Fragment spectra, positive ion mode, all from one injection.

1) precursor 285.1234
285.124 / 100% C16H17N2O3+ precursor, 267.980 / 3%
267.113 / 92% C16H15N2O2+ (loss of H2O), 266.995 / 3%
257.129 / 26% C15H17N2O2+ (loss of CO), 239.118 / 64% C15H15N2O+ (loss of CH2O2)
239.000 / 30%, 231.009 / 1%
225.968 / 2%, 221.107 / 11% C15H13N2+ (loss of CH2O2 + H2O)
206.084 / 4%, 203.106 / 2%
194.097 / 4% C14H12N+ (loss of C2H5NO3), 181.075 / 3%
ID: Likely formula C16H16N2O3 ([M+H]+, ion C16H17N2O3+). RT = 4.5 min.
Candidates for C16H16N2O3 [M+H]+, with the chance of each: Fusarindole E, O=C(c1nccc2c1[nH]c1ccccc12)C(O)CCCO: 6%; CC(O)CCc1nc(C(=O)O)cc2c1[nH]c1ccccc12 (in silico): 4%; other: 90%

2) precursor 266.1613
266.161 / 100% C12H20N5O2+ precursor, 249.135 / 15% C12H17N4O2+ (loss of NH3)
248.150 / 26% C12H18N5O+ (loss of H2O), 248.129 / 1%
232.108 / 4%, 231.124 / 69% C12H15N4O+ (loss of H2O + NH3)
224.139 / 3%, 206.129 / 33% C11H16N3O+ (loss of CH4N2O)
204.113 / 3%, 203.129 / 100% C11H15N4+ (loss of CH5NO2)
178.134 / 9% C10H16N3+ (loss of C2H4N2O2), 175.098 / 2%
ID: Likely formula C12H19N5O2 ([M+H]+, ion C12H20N5O2+). RT = 4.5 min

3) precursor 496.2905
478.280 / 100% C26H40NO7+ (loss of H2O), 460.269 / 34% C26H38NO6+ (loss of 2 H2O)
442.259 / 3%, 237.112 / 17% C13H17O4+
219.101 / 7% C13H15O3+, 166.123 / 3%
159.081 / 5% C11H11O+, 140.107 / 3%
138.091 / 12% C8H12NO+, 124.076 / 4%
114.091 / 13% C6H12NO+, 109.065 / 3%
95.049 / 3%, 85.065 / 2%
ID: The ion is C26H42NO8+. RT = 4.5 min

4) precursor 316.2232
316.227 / 21% C15H30N3O4+ precursor, 298.178 / 3%
298.148 / 8%, 284.111 / 31%
281.139 / 4%, 281.103 / 4%
275.136 / 5%, 272.164 / 19%
203.139 / 11% C9H19N2O3+, 185.128 / 41% C9H17N2O2+
176.107 / 8%, 157.134 / 87% C8H17N2O+
132.102 / 13% C6H14NO2+, 86.096 / 100% C5H12N+
ID: Likely formula C15H29N3O4 ([M+H]+, ion C15H30N3O4+). RT = 4.3 min.
Candidates for C15H29N3O4 [M+H]+, with the chance of each: Leu-Ala-Leu, CC(C)CC(N)C(=O)NC(C)C(=O)NC(CC(C)C)C(=O)O: 13%; other: 87%

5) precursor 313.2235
313.223 / 16% C15H29N4O3+ precursor, 295.147 / 2%
295.115 / 2%, 277.108 / 2%
249.113 / 2%, 217.085 / 2%
189.091 / 3%, 172.133 / 7% C9H18NO2+
156.113 / 6% C7H14N3O+, 142.098 / 100% C6H12N3O+
128.118 / 5% C6H14N3+, 123.080 / 3%
114.103 / 10% C5H12N3+, 85.065 / 3%
ID: Ion formula probably C15H29N4O3+. RT = 4.4 min

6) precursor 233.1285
233.129 / 100% C13H17N2O2+ precursor, 215.118 / 45% C13H15N2O+ (loss of H2O)
215.083 / 1%, 205.051 / 3%
191.107 / 1%, 187.148 / 1%
187.124 / 11% C12H15N2+ (loss of CH2O2), 173.108 / 2% C11H13N2+ (loss of C2H4O2)
173.096 / 1%, 159.117 / 1%
159.092 / 4% C10H11N2+ (loss of C3H6O2), 147.092 / 9% C9H11N2+ (loss of C4H6O2)
145.101 / 1%, 131.085 / 1%
ID: The ion is C13H17N2O2+. RT = 4.4 min

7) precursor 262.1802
262.180 / 100% C16H24NO2+ precursor, 244.170 / 9% C16H22NO+ (loss of H2O)
244.133 / 6%, 244.078 / 1%
234.148 / 2%, 216.175 / 11% C15H22N+ (loss of CH2O2)
216.138 / 5% C14H18NO+ (loss of C2H6O), 186.149 / 1% C10H20NO2+ (loss of C6H4)
179.107 / 1% C11H15O2+ (loss of C5H9N), 174.128 / 1% C12H16N+ (loss of C4H8O2)
161.096 / 2% C11H13O+, 133.101 / 2% C10H13+
107.086 / 1% C8H11+, 96.081 / 9% C6H10N+
ID: The ion is C16H24NO2+. RT = 4.4 min

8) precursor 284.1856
284.187 / 100% C15H26NO4+ precursor, 266.175 / 21% C15H24NO3+ (loss of H2O)
248.165 / 15% C15H22NO2+ (loss of 2 H2O), 240.196 / 6% C14H26NO2+ (loss of CO2)
222.185 / 5% C14H24NO+ (loss of CH2O3), 161.096 / 9%
160.112 / 3%, 156.102 / 14% C8H14NO2+
147.081 / 3% C10H11O+, 138.092 / 5% C8H12NO+
135.080 / 15% C9H11O+, 121.065 / 4% C8H9O+
114.091 / 3% C6H12NO+, 82.065 / 3% C5H8N+
ID: The ion is C15H26NO4+. RT = 4.6 min

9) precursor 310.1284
310.128 / 100% C15H20NO6+ precursor, 293.149 / 6%
292.154 / 8%, 292.118 / 31% C15H18NO5+ (loss of H2O)
264.123 / 17% C14H18NO4+ (loss of CH2O2), 248.128 / 13% C14H18NO3+ (loss of CH2O3)
246.112 / 19% C14H16NO3+ (loss of CH2O2 + H2O), 236.127 / 7%
236.092 / 7% C12H14NO4+ (loss of C3H6O2), 220.133 / 29% C13H18NO2+ (loss of C2H2O4)
218.116 / 8%, 218.082 / 17% C12H12NO3+ (loss of C3H8O3)
192.138 / 8% C12H18NO+, 137.042 / 5%
ID: Likely formula C15H19NO6 ([M+H]+, ion C15H20NO6+). RT = 4.5 min

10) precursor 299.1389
299.139 / 25% C17H19N2O3+ precursor, 282.134 / 2%
267.113 / 100% C16H15N2O2+ (loss of CH4O), 239.118 / 17% C15H15N2O+ (loss of C2H4O2)
211.150 / 2%, 173.133 / 4%
163.075 / 2%, 141.073 / 22%
123.117 / 12% C9H15+, 121.101 / 2%
111.045 / 2%, 107.086 / 3%
93.070 / 7% C7H9+, 81.070 / 8% C6H9+
ID: Likely formula C17H18N2O3 ([M+H]+, ion C17H19N2O3+). RT = 4.4 min

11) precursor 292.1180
292.118 / 15% C15H18NO5+ precursor, 275.071 / 4%
274.184 / 4%, 274.143 / 6%
274.107 / 2%, 273.973 / 7%
260.128 / 16%, 260.092 / 100% C14H14NO4+ (loss of CH4O)
246.150 / 2%, 242.081 / 2%
232.097 / 6% C13H14NO3+ (loss of C2H4O2), 228.102 / 2%
214.087 / 4% C13H12NO2+ (loss of C2H6O3), 186.091 / 5% C12H12NO+
ID: Likely formula C15H17NO5 ([M+H]+, ion C15H18NO5+). RT = 4.3 min

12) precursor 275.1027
275.102 / 4% C14H15N2O4+ precursor, 257.092 / 100% C14H13N2O3+ (loss of H2O)
243.113 / 47%, 242.069 / 3%
229.123 / 1%, 229.097 / 6% C13H13N2O2+ (loss of CH2O2)
214.074 / 5%, 212.137 / 2%
210.950 / 1%, 201.103 / 1%
197.108 / 2%, 159.116 / 1%
ID: The ion is C14H15N2O4+. Possibly formed in the source. RT = 4.5 min

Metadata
Source given for the study: environmental samples
MS platform: Q Exactive
Study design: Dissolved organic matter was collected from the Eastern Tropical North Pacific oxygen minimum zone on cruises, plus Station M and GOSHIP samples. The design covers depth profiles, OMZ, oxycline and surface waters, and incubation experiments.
Sample: material: dissolved organic matter from seawater (PPL extract); extract: solid phase extraction (PPL), methanol; method: C18 reverse phase, Q Exactive, positive ESI; setting: oxycline
Title: Lab ETNP 2017 and 2018
MassIVE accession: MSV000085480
